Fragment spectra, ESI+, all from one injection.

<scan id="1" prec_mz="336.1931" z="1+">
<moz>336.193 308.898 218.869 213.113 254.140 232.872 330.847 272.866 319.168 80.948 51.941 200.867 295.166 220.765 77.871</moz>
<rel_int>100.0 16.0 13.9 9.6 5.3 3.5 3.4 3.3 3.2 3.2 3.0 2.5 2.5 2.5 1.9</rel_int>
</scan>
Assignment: No annotation. RT 8.3 min.

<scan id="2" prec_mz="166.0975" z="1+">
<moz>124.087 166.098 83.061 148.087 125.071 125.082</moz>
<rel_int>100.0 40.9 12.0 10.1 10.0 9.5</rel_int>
<ann>"C6H10N3+ (loss of C2H2O)" "C8H12N3O+ precursor" "C4H7N2+ (loss of C4H5NO)" "C8H10N3+ (loss of H2O)" "C6H9N2O+ (loss of C2H3N)" ""</ann>
</scan>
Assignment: Ion C8H12N3O+, likely [M+H]+ of C8H11N3O; structure open. (p = 0.89). RT 8.1 min.
Candidates for C8H11N3O [M+H]+, with the chance of each: N-(2,5-dimethylpyrimidin-4-yl)acetamide, CC(=O)Nc1nc(C)ncc1C (in silico), p=9%; CC(=O)Nc1cnc(C)nc1C (in silico), p=4%; CC(=O)Nc1nc(C)cnc1C (in silico), p=4%; not listed, p=83%

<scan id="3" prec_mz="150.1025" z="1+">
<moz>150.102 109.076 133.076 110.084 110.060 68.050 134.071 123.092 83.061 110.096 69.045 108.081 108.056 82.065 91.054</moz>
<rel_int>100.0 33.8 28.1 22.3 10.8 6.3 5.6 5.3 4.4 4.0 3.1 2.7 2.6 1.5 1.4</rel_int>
<ann>"C8H12N3+ precursor" "C6H9N2+ (loss of C2H3N)" "C8H9N2+ (loss of NH3)" "" "" "C4H6N+ (loss of C4H6N2)" "C7H8N3+ (loss of CH4)" "C7H11N2+ (loss of HCN)" "C4H7N2+ (loss of C4H5N)" "C7H12N+ (loss of CN2)" "C3H5N2+ (loss of C5H7N)" "C7H10N+ (loss of CH2N2)" "C5H6N3+ (loss of C3H6)" "C5H8N+ (loss of C3H4N2)" "C7H7+ (loss of CH5N3)"</ann>
</scan>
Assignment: Ion formula C8H12N3+; adduct and structure open. (p = 1.00). RT 7.8 min.

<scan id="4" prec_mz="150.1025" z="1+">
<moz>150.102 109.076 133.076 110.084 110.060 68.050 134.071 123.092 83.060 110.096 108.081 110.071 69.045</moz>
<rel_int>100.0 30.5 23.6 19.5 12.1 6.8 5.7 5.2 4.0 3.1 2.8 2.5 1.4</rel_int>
<ann>"C8H12N3+ precursor" "C6H9N2+ (loss of C2H3N)" "C8H9N2+ (loss of NH3)" "" "" "C4H6N+ (loss of C4H6N2)" "C7H8N3+ (loss of CH4)" "C7H11N2+ (loss of HCN)" "C4H7N2+ (loss of C4H5N)" "C7H12N+ (loss of CN2)" "C7H10N+ (loss of CH2N2)" "C5H8N3+ (loss of C3H4)" "C3H5N2+ (loss of C5H7N)"</ann>
</scan>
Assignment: Ion formula C8H12N3+; adduct and structure open. (p = 1.00). RT 7.5 min.

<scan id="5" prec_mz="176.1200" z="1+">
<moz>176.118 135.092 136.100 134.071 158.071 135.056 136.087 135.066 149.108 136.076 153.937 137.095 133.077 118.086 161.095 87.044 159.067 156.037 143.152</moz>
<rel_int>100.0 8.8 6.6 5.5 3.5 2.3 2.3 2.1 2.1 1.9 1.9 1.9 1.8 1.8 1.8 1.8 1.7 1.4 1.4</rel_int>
<ann>"C10H14N3+ precursor" "C8H11N2+ (loss of C2H3N)" "C8H12N2+•" "C7H8N3+ (loss of C3H6)" "" "" "C7H10N3+ (loss of C3H4)" "" "C9H13N2+ (loss of HCN)" "" "" "C7H11N3+•" "C8H9N2+ (loss of C2H5N)" "" "C9H11N3+•" "" "" "" ""</ann>
</scan>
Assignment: Ion formula C10H14N3+; adduct and structure open. (p = 0.90). RT 7.5 min.

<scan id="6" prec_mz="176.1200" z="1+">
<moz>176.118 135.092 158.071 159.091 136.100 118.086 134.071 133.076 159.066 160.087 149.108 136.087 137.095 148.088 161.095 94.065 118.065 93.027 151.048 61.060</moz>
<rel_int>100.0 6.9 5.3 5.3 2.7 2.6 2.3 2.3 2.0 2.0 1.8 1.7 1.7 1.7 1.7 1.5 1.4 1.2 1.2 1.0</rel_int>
<ann>"C10H14N3+ precursor" "C8H11N2+ (loss of C2H3N)" "" "C10H11N2+ (loss of NH3)" "C8H12N2+•" "" "C7H8N3+ (loss of C3H6)" "C8H9N2+ (loss of C2H5N)" "" "C9H10N3+ (loss of CH4)" "C9H13N2+ (loss of HCN)" "C7H10N3+ (loss of C3H4)" "" "C8H10N3+ (loss of C2H4)" "" "C6H8N+ (loss of C4H6N2)" "C8H8N+ (loss of C2H6N2)" "" "" ""</ann>
</scan>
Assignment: Ion formula C10H14N3+; adduct and structure open. (p = 0.91). RT 8.0 min.

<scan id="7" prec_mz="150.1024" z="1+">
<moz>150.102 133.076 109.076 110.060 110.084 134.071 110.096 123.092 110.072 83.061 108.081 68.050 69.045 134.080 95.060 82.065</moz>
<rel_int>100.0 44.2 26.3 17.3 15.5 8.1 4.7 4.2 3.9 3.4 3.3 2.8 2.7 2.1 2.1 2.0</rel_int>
<ann>"C8H12N3+ precursor" "C8H9N2+ (loss of NH3)" "C6H9N2+ (loss of C2H3N)" "" "" "C7H8N3+ (loss of CH4)" "C7H12N+ (loss of CN2)" "C7H11N2+ (loss of HCN)" "C5H8N3+ (loss of C3H4)" "C4H7N2+ (loss of C4H5N)" "C7H10N+ (loss of CH2N2)" "C4H6N+ (loss of C4H6N2)" "C3H5N2+ (loss of C5H7N)" "" "C5H7N2+ (loss of C3H5N)" "C5H8N+ (loss of C3H4N2)"</ann>
</scan>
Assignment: Ion formula C8H12N3+; adduct and structure open. (p = 1.00). RT 8.2 min.

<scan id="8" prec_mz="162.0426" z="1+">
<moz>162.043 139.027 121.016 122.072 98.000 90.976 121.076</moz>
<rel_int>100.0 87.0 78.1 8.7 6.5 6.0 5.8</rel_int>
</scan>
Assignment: Not annotated. RT 7.6 min.

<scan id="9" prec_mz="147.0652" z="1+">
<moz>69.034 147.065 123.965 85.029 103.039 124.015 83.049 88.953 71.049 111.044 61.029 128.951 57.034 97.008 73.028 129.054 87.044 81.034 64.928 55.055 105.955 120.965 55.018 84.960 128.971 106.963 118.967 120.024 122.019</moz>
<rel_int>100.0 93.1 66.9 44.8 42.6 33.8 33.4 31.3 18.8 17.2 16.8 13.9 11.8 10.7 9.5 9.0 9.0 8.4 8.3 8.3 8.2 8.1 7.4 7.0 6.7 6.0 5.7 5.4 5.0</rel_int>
<ann>"C4H5O+ (loss of C2H6O3)" "C6H11O4+ precursor" "" "C4H5O2+ (loss of C2H6O2)" "C4H7O3+ (loss of C2H4O)" "" "C5H7O+ (loss of CH2O2 + H2O)" "" "C4H7O+ (loss of C2H4O3)" "C6H7O2+ (loss of 2 H2O)" "C2H5O2+ (loss of C4H6O2)" "" "C3H5O+ (loss of C3H6O3)" "" "C3H5O2+ (loss of C3H6O2)" "C6H9O3+ (loss of H2O)" "C4H7O2+ (loss of C2H4O2)" "C5H5O+ (loss of CH6O3)" "" "C4H7+ (loss of C2H4O4)" "" "" "C3H3O+ (loss of C3H8O3)" "" "" "" "" "" ""</ann>
</scan>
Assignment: Ion formula C6H11O4+; adduct and structure open. (p = 1.00). RT 8.9 min.
Candidates, with the chance of each: Isosorbide, OC1COC2C(O)COC12 as [M+H]+, p=21%; 1,5-anhydro-glucitol, OCC1OCC(O)C(O)C1O as [M+H-H2O]+, p=8%; Arabino-2-deoxyhexose, OCC1OC(O)CC(O)C1O as [M+H-H2O]+, p=7%; 2-[(1R)-1,2-dihydroxyethyl]oxolane-3,4-diol, OCC(O)C1OCC(O)C1O as [M+H-H2O]+, p=5%; 5-[(1R)-1,2-dihydroxyethyl]oxolane-2,4-diol, OCC(O)C1OC(O)CC1O as [M+H-H2O]+, p=3%; not listed, p=56%

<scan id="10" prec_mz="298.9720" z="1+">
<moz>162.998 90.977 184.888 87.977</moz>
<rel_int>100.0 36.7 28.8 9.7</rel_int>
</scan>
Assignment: Unknown. RT 7.9 min.

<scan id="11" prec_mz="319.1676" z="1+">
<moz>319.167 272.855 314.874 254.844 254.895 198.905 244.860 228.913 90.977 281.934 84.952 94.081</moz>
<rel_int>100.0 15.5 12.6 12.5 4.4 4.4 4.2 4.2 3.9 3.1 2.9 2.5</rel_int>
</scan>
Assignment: Unassigned. RT 8.3 min.

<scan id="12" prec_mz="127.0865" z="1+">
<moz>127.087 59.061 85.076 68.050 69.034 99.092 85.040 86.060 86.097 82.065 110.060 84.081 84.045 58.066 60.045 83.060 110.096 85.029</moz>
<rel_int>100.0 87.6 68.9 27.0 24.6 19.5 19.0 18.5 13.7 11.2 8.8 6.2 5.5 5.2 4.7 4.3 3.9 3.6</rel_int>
<ann>"C6H11N2O+ precursor" "C2H7N2+ (loss of C4H4O)" "C4H9N2+ (loss of C2H2O)" "C4H6N+ (loss of C2H5NO)" "C4H5O+ (loss of C2H6N2)" "C5H11N2+ (loss of CO)" "C3H5N2O+ (loss of C3H6)" "C4H8NO+ (loss of C2H3N)" "" "C5H8N+ (loss of CH3NO)" "C6H8NO+ (loss of NH3)" "C5H10N+ (loss of HNCO)" "C4H6NO+ (loss of C2H5N)" "C3H8N+ (loss of C3H3NO)" "C2H6NO+ (loss of C4H5N)" "C4H7N2+ (loss of C2H4O)" "" ""</ann>
</scan>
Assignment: Ion C6H11N2O+, likely [M+H]+ of C6H10N2O; structure open. (p = 0.92). RT 7.8 min.
Candidates for C6H10N2O [M+H]+, with the chance of each: 2,4-dimethyl-4,5-dihydro-1H-pyrimidin-6-one, CC1=NC(C)CC(=O)N1, p=45%; 2-methyl-1,4,5,6-tetrahydro-1,3-diazepin-7-one, CC1=NCCCC(=O)N1, p=6%; not listed, p=49%

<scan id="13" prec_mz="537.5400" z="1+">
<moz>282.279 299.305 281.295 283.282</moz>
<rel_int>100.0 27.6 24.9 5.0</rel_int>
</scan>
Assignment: Unassigned. RT 8.2 min.

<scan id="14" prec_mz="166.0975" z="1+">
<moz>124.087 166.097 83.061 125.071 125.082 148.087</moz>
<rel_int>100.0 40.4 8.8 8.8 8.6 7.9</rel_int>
<ann>"C6H10N3+ (loss of C2H2O)" "C8H12N3O+ precursor" "C4H7N2+ (loss of C4H5NO)" "C6H9N2O+ (loss of C2H3N)" "" "C8H10N3+ (loss of H2O)"</ann>
</scan>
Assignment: Ion formula C8H12N3O+; adduct and structure open. (p = 0.99). RT 7.6 min.

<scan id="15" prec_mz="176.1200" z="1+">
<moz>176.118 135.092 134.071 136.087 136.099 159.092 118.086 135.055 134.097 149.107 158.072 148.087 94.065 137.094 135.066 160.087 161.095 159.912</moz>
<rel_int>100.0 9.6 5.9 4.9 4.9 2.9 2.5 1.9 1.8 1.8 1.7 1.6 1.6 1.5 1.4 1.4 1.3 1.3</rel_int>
<ann>"C10H14N3+ precursor" "C8H11N2+ (loss of C2H3N)" "C7H8N3+ (loss of C3H6)" "C7H10N3+ (loss of C3H4)" "C8H12N2+•" "C10H11N2+ (loss of NH3)" "" "" "C9H12N+ (loss of CH2N2)" "C9H13N2+ (loss of HCN)" "" "C8H10N3+ (loss of C2H4)" "C6H8N+ (loss of C4H6N2)" "" "" "C9H10N3+ (loss of CH4)" "C9H11N3+•" ""</ann>
</scan>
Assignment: Ion formula C10H14N3+; adduct and structure open. (p = 0.92). RT 7.8 min.

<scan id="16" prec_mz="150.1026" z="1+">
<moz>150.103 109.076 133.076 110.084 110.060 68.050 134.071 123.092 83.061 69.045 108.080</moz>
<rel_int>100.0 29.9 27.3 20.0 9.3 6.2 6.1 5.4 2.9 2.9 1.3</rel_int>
<ann>"C8H12N3+ precursor" "C6H9N2+ (loss of C2H3N)" "C8H9N2+ (loss of NH3)" "" "" "C4H6N+ (loss of C4H6N2)" "C7H8N3+ (loss of CH4)" "C7H11N2+ (loss of HCN)" "C4H7N2+ (loss of C4H5N)" "C3H5N2+ (loss of C5H7N)" "C7H10N+ (loss of CH2N2)"</ann>
</scan>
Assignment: Ion formula C8H12N3+; adduct and structure open. (p = 1.00). RT 8.0 min.

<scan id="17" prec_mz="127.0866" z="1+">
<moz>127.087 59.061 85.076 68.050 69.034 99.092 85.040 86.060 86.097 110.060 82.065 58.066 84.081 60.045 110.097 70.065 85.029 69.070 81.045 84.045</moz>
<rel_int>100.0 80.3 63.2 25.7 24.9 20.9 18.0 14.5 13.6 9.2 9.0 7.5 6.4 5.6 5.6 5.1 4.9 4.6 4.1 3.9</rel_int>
<ann>"C6H11N2O+ precursor" "C2H7N2+ (loss of C4H4O)" "C4H9N2+ (loss of C2H2O)" "C4H6N+ (loss of C2H5NO)" "C4H5O+ (loss of C2H6N2)" "C5H11N2+ (loss of CO)" "C3H5N2O+ (loss of C3H6)" "C4H8NO+ (loss of C2H3N)" "" "C6H8NO+ (loss of NH3)" "C5H8N+ (loss of CH3NO)" "C3H8N+ (loss of C3H3NO)" "C5H10N+ (loss of HNCO)" "C2H6NO+ (loss of C4H5N)" "" "C4H8N+ (loss of C2H3NO)" "" "C5H9+ (loss of CH2N2O)" "C4H5N2+ (loss of C2H6O)" "C4H6NO+ (loss of C2H5N)"</ann>
</scan>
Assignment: Ion C6H11N2O+, likely [M+H]+ of C6H10N2O; structure open. (p = 0.91). RT 8.0 min.
Candidates for C6H10N2O [M+H]+, with the chance of each: 2,4-dimethyl-4,5-dihydro-1H-pyrimidin-6-one, CC1=NC(C)CC(=O)N1, p=45%; 2-methyl-1,4,5,6-tetrahydro-1,3-diazepin-7-one, CC1=NCCCC(=O)N1, p=6%; not listed, p=49%

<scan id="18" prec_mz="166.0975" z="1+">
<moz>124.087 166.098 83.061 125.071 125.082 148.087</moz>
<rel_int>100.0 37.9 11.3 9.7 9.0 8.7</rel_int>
<ann>"C6H10N3+ (loss of C2H2O)" "C8H12N3O+ precursor" "C4H7N2+ (loss of C4H5NO)" "C6H9N2O+ (loss of C2H3N)" "" "C8H10N3+ (loss of H2O)"</ann>
</scan>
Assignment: Ion C8H12N3O+, likely [M+H]+ of C8H11N3O; structure open. (p = 0.89). RT 7.9 min.
Candidates for C8H11N3O [M+H]+, with the chance of each: N-(2,5-dimethylpyrimidin-4-yl)acetamide, CC(=O)Nc1nc(C)ncc1C (in silico), p=9%; CC(=O)Nc1cnc(C)nc1C (in silico), p=4%; CC(=O)Nc1nc(C)cnc1C (in silico), p=4%; not listed, p=83%

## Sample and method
Source given for the study: environmental samples
MS platform: Q Exactive
Preparation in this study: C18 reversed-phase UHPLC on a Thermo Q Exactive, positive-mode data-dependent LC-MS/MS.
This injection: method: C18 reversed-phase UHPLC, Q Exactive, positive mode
Dataset: EMP 500 Metabolomics
Keywords: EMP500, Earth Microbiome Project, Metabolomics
